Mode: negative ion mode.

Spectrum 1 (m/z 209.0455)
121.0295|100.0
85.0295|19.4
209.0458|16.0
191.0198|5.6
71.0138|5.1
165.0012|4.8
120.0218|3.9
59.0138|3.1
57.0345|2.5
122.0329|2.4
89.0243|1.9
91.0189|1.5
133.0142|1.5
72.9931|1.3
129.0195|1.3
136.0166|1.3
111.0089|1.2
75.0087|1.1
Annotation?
Likely formula C10H10O5 ([M-H]-, ion C10H9O5-). (p = 0.96). CE 27.5.
Annotated peaks: 71.0138 C3H3O2- (C7H6O3 lost) | 85.0295 C4H5O2- (C6H4O3 lost) | 121.0295 C7H5O2- (C3H4O3 lost) | 209.0458 C10H9O5- (precursor)
Candidates for C10H10O5 [M-H]-, with the chance of each: 4-[(2-hydroxyethoxy)carbonyl]benzoic acid, O=C(O)c1ccc(C(=O)OCCO)cc1: 51% | not listed: 49%

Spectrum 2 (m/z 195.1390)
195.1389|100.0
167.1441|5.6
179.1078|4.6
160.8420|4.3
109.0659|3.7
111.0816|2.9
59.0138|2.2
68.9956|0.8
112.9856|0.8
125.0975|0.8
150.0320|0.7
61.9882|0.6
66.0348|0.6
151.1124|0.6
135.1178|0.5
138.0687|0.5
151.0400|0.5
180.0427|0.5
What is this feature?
Composition C12H19O2-; not identified further. (p = 0.99). CE 27.5.
Annotated peaks: 59.0138 C2H3O2- (C10H16 lost) | 109.0659 C7H9O- (C5H10O lost) | 111.0816 C7H11O- (C5H8O lost) | 125.0975 C8H13O- (C4H6O lost) | 135.1178 C10H15- (C2H4O2 lost) | 151.1124 C10H15O- (C2H4O lost) | 167.1441 C11H19O- (CO lost) | 179.1078 C11H15O2- (CH4 lost) | 195.1389 C12H19O2- (precursor)

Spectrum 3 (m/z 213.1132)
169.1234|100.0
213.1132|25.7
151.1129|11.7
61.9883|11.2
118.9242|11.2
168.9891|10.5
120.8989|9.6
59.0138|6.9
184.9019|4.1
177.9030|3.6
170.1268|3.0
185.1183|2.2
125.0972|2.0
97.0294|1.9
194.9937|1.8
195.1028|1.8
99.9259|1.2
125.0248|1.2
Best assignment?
Composition C11H17O4-; not identified further. (p = 1.00). CE 27.5.
Annotated peaks: 59.0138 C2H3O2- (C9H14O2 lost) | 151.1129 C10H15O- (CH2O3 lost) | 169.1234 C10H17O2- (CO2 lost) | 213.1132 C11H17O4- (precursor)

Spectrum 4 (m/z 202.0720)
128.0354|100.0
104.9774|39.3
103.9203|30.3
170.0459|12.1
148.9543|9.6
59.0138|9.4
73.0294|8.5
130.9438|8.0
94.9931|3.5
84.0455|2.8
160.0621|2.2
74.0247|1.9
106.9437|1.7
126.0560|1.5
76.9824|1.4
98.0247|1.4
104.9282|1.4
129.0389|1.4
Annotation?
Composition C8H12NO5-; not identified further. (p = 0.94). CE 27.5.
Annotated peaks: 59.0138 C2H3O2- (C6H9NO3 lost) | 73.0294 C3H5O2- (C5H7NO3 lost) | 128.0354 C5H6NO3- (C3H6O2 lost) | 170.0459 C7H8NO4- (CH4O lost)

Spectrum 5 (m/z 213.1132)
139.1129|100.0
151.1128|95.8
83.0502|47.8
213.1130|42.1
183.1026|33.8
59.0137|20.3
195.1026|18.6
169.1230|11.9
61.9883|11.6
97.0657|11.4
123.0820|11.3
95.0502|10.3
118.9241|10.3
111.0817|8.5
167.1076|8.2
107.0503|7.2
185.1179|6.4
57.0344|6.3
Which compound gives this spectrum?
Composition C11H17O4-; not identified further. (p = 1.00). CE 27.5.
Annotated peaks: 57.0344 C3H5O- (C8H12O3 lost) | 59.0137 C2H3O2- (C9H14O2 lost) | 83.0502 C5H7O- (C6H10O3 lost) | 95.0502 C6H7O- (C5H10O3 lost) | 97.0657 C6H9O- (C5H8O3 lost) | 107.0503 C7H7O- (C4H10O3 lost) | 111.0817 C7H11O- (C4H6O3 lost) | 123.0820 C8H11O- (C3H6O3 lost) | 139.1129 C9H15O- (C2H2O3 lost) | 151.1128 C10H15O- (CH2O3 lost) | 167.1076 C10H15O2- (CH2O2 lost) | 169.1230 C10H17O2- (CO2 lost) | 183.1026 C10H15O3- (CH2O lost) | 185.1179 C10H17O3- (CO lost) | 195.1026 C11H15O3- (H2O lost) | 213.1130 C11H17O4- (precursor)

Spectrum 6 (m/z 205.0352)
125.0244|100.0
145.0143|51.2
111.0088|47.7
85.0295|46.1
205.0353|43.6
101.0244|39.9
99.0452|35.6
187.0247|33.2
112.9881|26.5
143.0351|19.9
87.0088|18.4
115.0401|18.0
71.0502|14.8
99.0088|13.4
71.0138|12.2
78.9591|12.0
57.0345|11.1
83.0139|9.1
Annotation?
Composition C7H9O7-; not identified further. (p = 1.00). CE 27.5.
Annotated peaks: 57.0345 C3H5O- (C4H4O6 lost) | 71.0138 C3H3O2- (C4H6O5 lost) | 71.0502 C4H7O- (C3H2O6 lost) | 83.0139 C4H3O2- (C3H6O5 lost) | 85.0295 C4H5O2- (C3H4O5 lost) | 87.0088 C3H3O3- (C4H6O4 lost) | 99.0088 C4H3O3- (C3H6O4 lost) | 99.0452 C5H7O2- (C2H2O5 lost) | 101.0244 C4H5O3- (C3H4O4 lost) | 111.0088 C5H3O3- (C2H6O4 lost) | 112.9881 C4HO4- (C3H8O3 lost) | 115.0401 C5H7O3- (C2H2O4 lost) | 125.0244 C6H5O3- (CH4O4 lost) | 143.0351 C6H7O4- (CH2O3 lost) | 145.0143 C5H5O5- (C2H4O2 lost) | 187.0247 C7H7O6- (H2O lost) | 205.0353 C7H9O7- (precursor)

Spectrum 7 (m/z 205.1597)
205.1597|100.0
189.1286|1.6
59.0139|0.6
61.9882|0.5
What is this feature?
Composition C14H21O-; not identified further. (p = 1.00). CE 27.5.
Annotated peaks: 189.1286 C13H17O- (CH4 lost) | 205.1597 C14H21O- (precursor)

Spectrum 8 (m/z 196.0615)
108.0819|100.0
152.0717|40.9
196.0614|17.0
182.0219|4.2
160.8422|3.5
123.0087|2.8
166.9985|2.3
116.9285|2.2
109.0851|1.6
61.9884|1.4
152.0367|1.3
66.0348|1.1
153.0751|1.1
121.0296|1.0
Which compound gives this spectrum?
Likely formula C9H11NO4 ([M-H]-, ion C9H10NO4-). (p = 0.90). CE 27.5.
Annotated peaks: 108.0819 C7H10N- (C2O4 lost) | 152.0717 C8H10NO2- (CO2 lost) | 196.0614 C9H10NO4- (precursor)

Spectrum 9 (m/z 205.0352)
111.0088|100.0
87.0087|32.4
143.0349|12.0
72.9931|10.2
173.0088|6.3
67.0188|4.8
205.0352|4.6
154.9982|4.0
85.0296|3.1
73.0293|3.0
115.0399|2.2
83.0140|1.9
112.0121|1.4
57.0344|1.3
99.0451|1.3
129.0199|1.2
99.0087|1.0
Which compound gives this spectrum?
Likely formula C7H10O7 ([M-H]-, ion C7H9O7-). Class: Carboxylic acids and derivatives. (p = 1.00). CE 27.5.
Annotated peaks: 67.0188 C4H3O- (C3H6O6 lost) | 72.9931 C2HO3- (C5H8O4 lost) | 87.0087 C3H3O3- (C4H6O4 lost) | 111.0088 C5H3O3- (C2H6O4 lost) | 143.0349 C6H7O4- (CH2O3 lost) | 173.0088 C6H5O6- (CH4O lost) | 205.0352 C7H9O7- (precursor)

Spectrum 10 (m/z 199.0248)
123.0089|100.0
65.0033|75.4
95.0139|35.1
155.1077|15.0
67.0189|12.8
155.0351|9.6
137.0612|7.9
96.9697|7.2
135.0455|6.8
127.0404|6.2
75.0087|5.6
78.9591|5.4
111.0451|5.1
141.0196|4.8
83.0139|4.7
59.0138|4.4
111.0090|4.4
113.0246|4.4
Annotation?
Likely formula C8H8O6 ([M-H]-, ion C8H7O6-). (p = 0.91). CE 27.5.
Annotated peaks: 59.0138 C2H3O2- (C6H4O4 lost) | 65.0033 C4HO- (C4H6O5 lost) | 67.0189 C4H3O- (C4H4O5 lost) | 75.0087 C2H3O3- (C6H4O3 lost) | 83.0139 C4H3O2- (C4H4O4 lost) | 95.0139 C5H3O2- (C3H4O4 lost) | 111.0090 C5H3O3- (C3H4O3 lost) | 111.0451 C6H7O2- (C2O4 lost) | 113.0246 C5H5O3- (C3H2O3 lost) | 127.0404 C6H7O3- (C2O3 lost) | 141.0196 C6H5O4- (C2H2O2 lost) | 155.0351 C7H7O4- (CO2 lost)
Candidates for C8H8O6 [M-H]-, with the chance of each: 2-hydroxy-2-(5-methoxycarbonylfuran-2-yl)acetic acid, COC(=O)c1ccc(C(O)C(=O)O)o1: 21% | 2-(3-methoxycarbonyl-5-oxo-2H-furan-2-yl)acetic acid, COC(=O)C1=CC(=O)OC1CC(=O)O: 6% | 3-hydroxy-5-(2-methoxy-2-oxoethyl)furan-2-carboxylic acid, COC(=O)Cc1cc(O)c(C(=O)O)o1: 4% | 4-(2-methoxy-2-oxoethylidene)pent-2-enedioic acid, COC(=O)C=C(C=CC(=O)O)C(=O)O: 3% | not listed: 66%

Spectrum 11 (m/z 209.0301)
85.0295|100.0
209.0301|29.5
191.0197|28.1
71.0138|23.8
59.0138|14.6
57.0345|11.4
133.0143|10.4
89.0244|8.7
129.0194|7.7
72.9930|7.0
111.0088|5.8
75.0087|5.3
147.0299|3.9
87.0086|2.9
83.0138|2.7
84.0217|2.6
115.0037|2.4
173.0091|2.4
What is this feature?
Neutral formula C6H10O8 ([M-H]-); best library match Mucic acid, SMILES O=C(O)C(O)C(O)C(O)C(O)C(=O)O. CE 27.5.
Annotated peaks: 57.0345 C3H5O- (C3H4O7 lost) | 59.0138 C2H3O2- acetate or sugar cross-ring ion | 71.0138 C3H3O2- (C3H6O6 lost) | 72.9930 C2HO3- (C4H8O5 lost) | 75.0087 C2H3O3- (C4H6O5 lost) | 83.0138 C4H3O2- (C2H6O6 lost) | 85.0295 C4H5O2- (C2H4O6 lost) | 87.0086 C3H3O3- (C3H6O5 lost) | 89.0244 C3H5O3- (C3H4O5 lost) | 115.0037 C4H3O4- (C2H6O4 lost) | 129.0194 C5H5O4- (CH4O4 lost) | 133.0143 C4H5O5- (*C(O)C(O)C(O)C(=O)O) | 147.0299 C5H7O5- (CH2O3 lost) | 191.0197 C6H7O7- (H2O lost) | 209.0301 C6H9O8- (precursor)

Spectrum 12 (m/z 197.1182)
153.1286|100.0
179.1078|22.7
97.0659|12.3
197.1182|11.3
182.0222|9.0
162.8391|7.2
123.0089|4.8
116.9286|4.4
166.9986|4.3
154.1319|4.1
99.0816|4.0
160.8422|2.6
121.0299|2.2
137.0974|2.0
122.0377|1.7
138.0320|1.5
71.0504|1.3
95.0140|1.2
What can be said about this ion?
Composition C11H17O3-; not identified further. (p = 1.00). CE 27.5.
Annotated peaks: 97.0659 C6H9O- (C5H8O2 lost) | 99.0816 C6H11O- (C5H6O2 lost) | 153.1286 C10H17O- (CO2 lost) | 179.1078 C11H15O2- (H2O lost) | 197.1182 C11H17O3- (precursor)

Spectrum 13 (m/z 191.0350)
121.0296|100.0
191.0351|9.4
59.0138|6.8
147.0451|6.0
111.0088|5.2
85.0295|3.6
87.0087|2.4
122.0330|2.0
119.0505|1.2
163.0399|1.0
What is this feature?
Likely formula C10H8O4 ([M-H]-, ion C10H7O4-). (p = 0.96). CE 27.5.
Annotated peaks: 59.0138 C2H3O2- (C8H4O2 lost) | 111.0088 C5H3O3- (C5H4O lost) | 121.0296 C7H5O2- (C3H2O2 lost) | 147.0451 C9H7O2- (CO2 lost) | 191.0351 C10H7O4- (precursor)

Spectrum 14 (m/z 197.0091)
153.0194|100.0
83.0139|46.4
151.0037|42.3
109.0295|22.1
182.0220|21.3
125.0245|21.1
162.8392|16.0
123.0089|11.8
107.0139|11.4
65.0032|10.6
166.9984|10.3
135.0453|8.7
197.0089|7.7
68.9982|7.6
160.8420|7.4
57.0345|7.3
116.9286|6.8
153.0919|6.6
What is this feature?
Composition C8H5O6-; not identified further. (p = 1.00). CE 27.5.
Annotated peaks: 65.0032 C4HO- (C4H4O5 lost) | 68.9982 C3HO2- (C5H4O4 lost) | 83.0139 C4H3O2- (C4H2O4 lost) | 109.0295 C6H5O2- (C2O4 lost) | 125.0245 C6H5O3- (C2O3 lost) | 153.0194 C7H5O4- (CO2 lost) | 197.0089 C8H5O6- (precursor)

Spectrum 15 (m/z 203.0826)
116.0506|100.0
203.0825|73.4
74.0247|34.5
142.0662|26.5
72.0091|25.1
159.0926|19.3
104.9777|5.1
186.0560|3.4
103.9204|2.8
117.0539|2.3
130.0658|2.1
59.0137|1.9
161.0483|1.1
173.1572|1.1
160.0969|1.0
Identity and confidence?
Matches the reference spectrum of Tryptophan. Formula C11H12N2O2, ion [M-H]-, structure c1ccc2[nH]cc(CC(N)C(=O)O)c2c1. Regioisomers cannot be ruled out by MS2. CE 27.5.
Annotated peaks: 72.0091 C2H2NO2- (C9H9N lost) | 74.0247 C2H4NO2- glycinate | 116.0506 C8H6N- (*c1c[nH]c2ccccc12) | 130.0658 C9H8N- (*Cc1c[nH]c2ccccc12) | 142.0662 C10H8N- (CH3NO2 lost) | 159.0926 C10H11N2- (CO2 lost) | 186.0560 C11H8NO2- (NH3 lost) | 203.0825 C11H11N2O2- (precursor)

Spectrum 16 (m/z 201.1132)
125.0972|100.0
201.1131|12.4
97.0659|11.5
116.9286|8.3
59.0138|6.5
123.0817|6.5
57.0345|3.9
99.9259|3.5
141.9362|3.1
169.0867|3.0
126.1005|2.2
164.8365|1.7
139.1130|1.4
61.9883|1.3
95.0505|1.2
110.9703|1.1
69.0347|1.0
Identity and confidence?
Composition C10H17O4-; not identified further. (p = 1.00). CE 27.5.
Annotated peaks: 59.0138 C2H3O2- (C8H14O2 lost) | 97.0659 C6H9O- (C4H8O3 lost) | 123.0817 C8H11O- (C2H6O3 lost) | 125.0972 C8H13O- (C2H4O3 lost) | 201.1131 C10H17O4- (precursor)

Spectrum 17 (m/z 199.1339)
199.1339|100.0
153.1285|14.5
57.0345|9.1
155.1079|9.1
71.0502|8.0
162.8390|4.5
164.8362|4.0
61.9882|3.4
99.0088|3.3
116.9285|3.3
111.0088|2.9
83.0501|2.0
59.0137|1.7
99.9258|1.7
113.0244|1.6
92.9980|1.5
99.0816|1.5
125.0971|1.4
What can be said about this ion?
Composition C11H19O3-; not identified further. (p = 1.00). CE 27.5.
Annotated peaks: 57.0345 C3H5O- (C8H14O2 lost) | 59.0137 C2H3O2- (C9H16O lost) | 71.0502 C4H7O- (C7H12O2 lost) | 83.0501 C5H7O- (C6H12O2 lost) | 99.0088 C4H3O3- (C7H16 lost) | 99.0816 C6H11O- (C5H8O2 lost) | 113.0244 C5H5O3- (C6H14 lost) | 125.0971 C8H13O- (C3H6O2 lost) | 153.1285 C10H17O- (CH2O2 lost) | 155.1079 C9H15O2- (C2H4O lost) | 199.1339 C11H19O3- (precursor)

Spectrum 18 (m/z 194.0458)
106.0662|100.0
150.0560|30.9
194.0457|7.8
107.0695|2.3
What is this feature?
Likely formula C9H9NO4 ([M-H]-, ion C9H8NO4-). (p = 0.96). CE 27.5.
Annotated peaks: 106.0662 C7H8N- (C2O4 lost) | 150.0560 C8H8NO2- (CO2 lost) | 194.0457 C9H8NO4- (precursor)

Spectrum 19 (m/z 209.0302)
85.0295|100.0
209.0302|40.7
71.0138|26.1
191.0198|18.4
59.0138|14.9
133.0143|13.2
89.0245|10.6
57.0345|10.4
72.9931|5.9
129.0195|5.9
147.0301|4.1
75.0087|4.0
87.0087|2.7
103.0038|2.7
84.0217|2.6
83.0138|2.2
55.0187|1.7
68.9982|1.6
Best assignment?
Mucic acid, C6H10O8, [M-H]-, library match (level 2). SMILES O=C(O)C(O)C(O)C(O)C(O)C(=O)O Isomers are not excluded. CE 27.5.
Annotated peaks: 55.0187 C3H3O- (C3H6O7 lost) | 57.0345 C3H5O- (C3H4O7 lost) | 59.0138 C2H3O2- acetate or sugar cross-ring ion | 68.9982 C3HO2- (C3H8O6 lost) | 71.0138 C3H3O2- (C3H6O6 lost) | 72.9931 C2HO3- (C4H8O5 lost) | 75.0087 C2H3O3- (C4H6O5 lost) | 83.0138 C4H3O2- (C2H6O6 lost) | 85.0295 C4H5O2- (C2H4O6 lost) | 87.0087 C3H3O3- (C3H6O5 lost) | 89.0245 C3H5O3- (C3H4O5 lost) | 103.0038 C3H3O4- (C3H6O4 lost) | 129.0195 C5H5O4- (CH4O4 lost) | 133.0143 C4H5O5- (*C(O)C(O)C(O)C(=O)O) | 147.0301 C5H7O5- (CH2O3 lost) | 191.0198 C6H7O7- (H2O lost) | 209.0302 C6H9O8- (precursor)

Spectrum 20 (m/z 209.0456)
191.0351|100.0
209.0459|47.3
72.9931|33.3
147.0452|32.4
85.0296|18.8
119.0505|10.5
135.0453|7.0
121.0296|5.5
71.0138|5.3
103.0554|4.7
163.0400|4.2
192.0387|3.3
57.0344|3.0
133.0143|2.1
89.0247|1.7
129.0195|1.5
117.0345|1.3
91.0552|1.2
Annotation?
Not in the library, but it fragments like Malic acid (O=C(O)CC(O)C(=O)O) offset by +76.0313 = +C6H4. (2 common, 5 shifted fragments) That gives C10H10O5 ([M-H]-). The scaffold is a hypothesis. CE 27.5.
Annotated peaks: 71.0138 C3H3O2- (C7H6O3 lost) | 72.9931 C2HO3- (C8H8O2 lost) | 89.0247 C3H5O3- (C7H4O2 lost) | 119.0505 C8H7O- (C2H2O4 lost) | 133.0143 C4H5O5- (C6H4 lost) | 135.0453 C8H7O2- (C2H2O3 lost) | 147.0452 C9H7O2- (CH2O3 lost) | 163.0400 C9H7O3- (CH2O2 lost) | 191.0351 C10H7O4- (H2O lost) | 209.0459 C10H9O5- (precursor)

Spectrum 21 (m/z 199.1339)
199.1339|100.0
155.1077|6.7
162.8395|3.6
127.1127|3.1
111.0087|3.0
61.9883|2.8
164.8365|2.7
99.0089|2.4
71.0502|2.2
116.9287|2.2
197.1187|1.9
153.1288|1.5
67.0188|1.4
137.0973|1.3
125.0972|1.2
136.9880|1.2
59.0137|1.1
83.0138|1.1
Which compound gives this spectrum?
Composition C11H19O3-; not identified further. (p = 1.00). CE 27.5.
Annotated peaks: 59.0137 C2H3O2- (C9H16O lost) | 67.0188 C4H3O- (C7H16O2 lost) | 71.0502 C4H7O- (C7H12O2 lost) | 83.0138 C4H3O2- (C7H16O lost) | 99.0089 C4H3O3- (C7H16 lost) | 125.0972 C8H13O- (C3H6O2 lost) | 127.1127 C8H15O- (C3H4O2 lost) | 137.0973 C9H13O- (C2H6O2 lost) | 153.1288 C10H17O- (CH2O2 lost) | 155.1077 C9H15O2- (C2H4O lost) | 199.1339 C11H19O3- (precursor)

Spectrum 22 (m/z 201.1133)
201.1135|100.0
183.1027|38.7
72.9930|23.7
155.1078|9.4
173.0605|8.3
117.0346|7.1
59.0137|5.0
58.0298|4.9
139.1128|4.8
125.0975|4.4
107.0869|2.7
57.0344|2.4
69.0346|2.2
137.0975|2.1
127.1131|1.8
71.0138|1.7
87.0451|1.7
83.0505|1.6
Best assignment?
Composition C10H17O4-; not identified further. (p = 1.00). CE 27.5.
Annotated peaks: 57.0344 C3H5O- (C7H12O3 lost) | 59.0137 C2H3O2- (C8H14O2 lost) | 69.0346 C4H5O- (C6H12O3 lost) | 71.0138 C3H3O2- (C7H14O2 lost) | 72.9930 C2HO3- (C8H16O lost) | 83.0505 C5H7O- (C5H10O3 lost) | 87.0451 C4H7O2- (C6H10O2 lost) | 107.0869 C8H11- (C2H6O4 lost) | 117.0346 C8H5O- (C2H12O3 lost) | 125.0975 C8H13O- (C2H4O3 lost) | 127.1131 C8H15O- (C2H2O3 lost) | 137.0975 C9H13O- (CH2O2 + H2O lost) | 139.1128 C9H15O- (CH2O3 lost) | 155.1078 C9H15O2- (CH2O2 lost) | 183.1027 C10H15O3- (H2O lost) | 201.1135 C10H17O4- (precursor)

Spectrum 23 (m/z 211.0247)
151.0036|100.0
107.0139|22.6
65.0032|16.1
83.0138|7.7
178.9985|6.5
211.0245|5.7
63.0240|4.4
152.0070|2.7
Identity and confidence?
Composition C9H7O6-; not identified further. (p = 1.00). CE 27.5.
Annotated peaks: 63.0240 C5H3- (C4H4O6 lost) | 65.0032 C4HO- (C5H6O5 lost) | 83.0138 C4H3O2- (C5H4O4 lost) | 211.0245 C9H7O6- (precursor)

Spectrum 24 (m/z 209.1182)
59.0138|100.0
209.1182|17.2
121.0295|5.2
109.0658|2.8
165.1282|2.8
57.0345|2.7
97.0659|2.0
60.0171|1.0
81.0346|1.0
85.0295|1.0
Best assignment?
Neutral formula C12H18O3 ([M-H]-); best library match Jasmonic acid, SMILES CCC=CCC1C(=O)CCC1CC(=O)O. CE 27.5.
Annotated peaks: 57.0345 C3H5O- (C9H12O2 lost) | 59.0138 C2H3O2- acetate or sugar cross-ring ion | 97.0659 C6H9O- (C6H8O2 lost) | 109.0658 C7H9O- (C5H8O2 lost) | 165.1282 C11H17O- (CO2 lost) | 209.1182 C12H17O3- (precursor)

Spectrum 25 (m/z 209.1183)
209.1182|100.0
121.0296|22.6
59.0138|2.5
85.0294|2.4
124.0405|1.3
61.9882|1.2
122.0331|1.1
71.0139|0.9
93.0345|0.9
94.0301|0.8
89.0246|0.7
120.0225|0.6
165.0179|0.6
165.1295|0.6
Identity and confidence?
Level 4: C12H17O3-. CE 27.5.
Annotated peaks: 59.0138 C2H3O2- (C10H14O lost) | 85.0294 C4H5O2- (C8H12O lost) | 121.0296 C7H5O2- (C5H12O lost) | 209.1182 C12H17O3- (precursor)

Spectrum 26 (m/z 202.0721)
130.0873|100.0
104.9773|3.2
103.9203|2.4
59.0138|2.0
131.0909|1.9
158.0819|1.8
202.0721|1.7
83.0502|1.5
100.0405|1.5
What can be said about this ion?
Composition C8H12NO5-; not identified further. Class: Carboxylic acids and derivatives. (p = 1.00). CE 27.5.
Annotated peaks: 130.0873 C6H12NO2- (C2O3 lost) | 202.0721 C8H12NO5- (precursor)

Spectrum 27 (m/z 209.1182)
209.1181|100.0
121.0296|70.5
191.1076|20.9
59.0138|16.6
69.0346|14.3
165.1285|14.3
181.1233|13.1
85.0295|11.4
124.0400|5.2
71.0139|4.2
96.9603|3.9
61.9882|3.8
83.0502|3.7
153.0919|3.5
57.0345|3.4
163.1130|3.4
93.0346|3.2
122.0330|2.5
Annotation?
Composition C12H17O3-; not identified further. (p = 1.00). CE 27.5.
Annotated peaks: 57.0345 C3H5O- (C9H12O2 lost) | 59.0138 C2H3O2- (C10H14O lost) | 69.0346 C4H5O- (C8H12O2 lost) | 71.0139 C3H3O2- (C9H14O lost) | 83.0502 C5H7O- (C7H10O2 lost) | 85.0295 C4H5O2- (C8H12O lost) | 93.0346 C6H5O- (C6H12O2 lost) | 121.0296 C7H5O2- (C5H12O lost) | 153.0919 C9H13O2- (C3H4O lost) | 163.1130 C11H15O- (CH2O2 lost) | 165.1285 C11H17O- (CO2 lost) | 181.1233 C11H17O2- (CO lost) | 191.1076 C12H15O2- (H2O lost) | 209.1181 C12H17O3- (precursor)

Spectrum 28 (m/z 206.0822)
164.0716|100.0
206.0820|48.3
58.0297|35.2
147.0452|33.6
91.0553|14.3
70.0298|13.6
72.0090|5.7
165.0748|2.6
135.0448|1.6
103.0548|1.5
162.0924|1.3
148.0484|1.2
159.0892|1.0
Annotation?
[M-H]- of N-acetylphenylalanine (C11H13NO3); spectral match. CC(=O)NC(Cc1ccccc1)C(=O)O A positional isomer or stereoisomer could give the same spectrum. CE 27.5.
Annotated peaks: 58.0297 C2H4NO- (C9H8O2 lost) | 70.0298 C3H4NO- (C8H8O2 lost) | 72.0090 C2H2NO2- (C9H10O lost) | 91.0553 C7H7- (*Cc1ccccc1) | 147.0452 C9H7O2- (*C(Cc1ccccc1)C(=O)O) | 162.0924 C10H12NO- (CO2 lost) | 164.0716 C9H10NO2- (C2H2O lost) | 206.0820 C11H12NO3- (precursor)

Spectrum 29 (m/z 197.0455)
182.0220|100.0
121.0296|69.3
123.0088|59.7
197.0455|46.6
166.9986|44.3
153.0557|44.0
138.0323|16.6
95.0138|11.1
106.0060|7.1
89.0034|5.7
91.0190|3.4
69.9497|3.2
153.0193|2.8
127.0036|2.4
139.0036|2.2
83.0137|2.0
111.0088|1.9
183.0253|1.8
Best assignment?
Neutral formula C9H10O5 ([M-H]-); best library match Syringic acid, SMILES COc1cc(C(=O)O)cc(OC)c1O. A positional isomer or stereoisomer could give the same spectrum. CE 27.5.
Annotated peaks: 95.0138 C5H3O2- (C4H6O3 lost) | 111.0088 C5H3O3- (C4H6O2 lost) | 121.0296 C7H5O2- (C2H4O3 lost) | 127.0036 C5H3O4- (C4H6O lost) | 138.0323 C7H6O3-• | 153.0193 C7H5O4- (C2H4O lost) | 153.0557 C8H9O3- (CO2 lost) | 182.0220 C8H6O5-• | 197.0455 C9H9O5- (precursor)

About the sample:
Study organism: Begonia cucullata
Instrument: Q Exactive
Dataset: Reference metabolome of Begonia cucullata, several tissues, redundant spectra removed
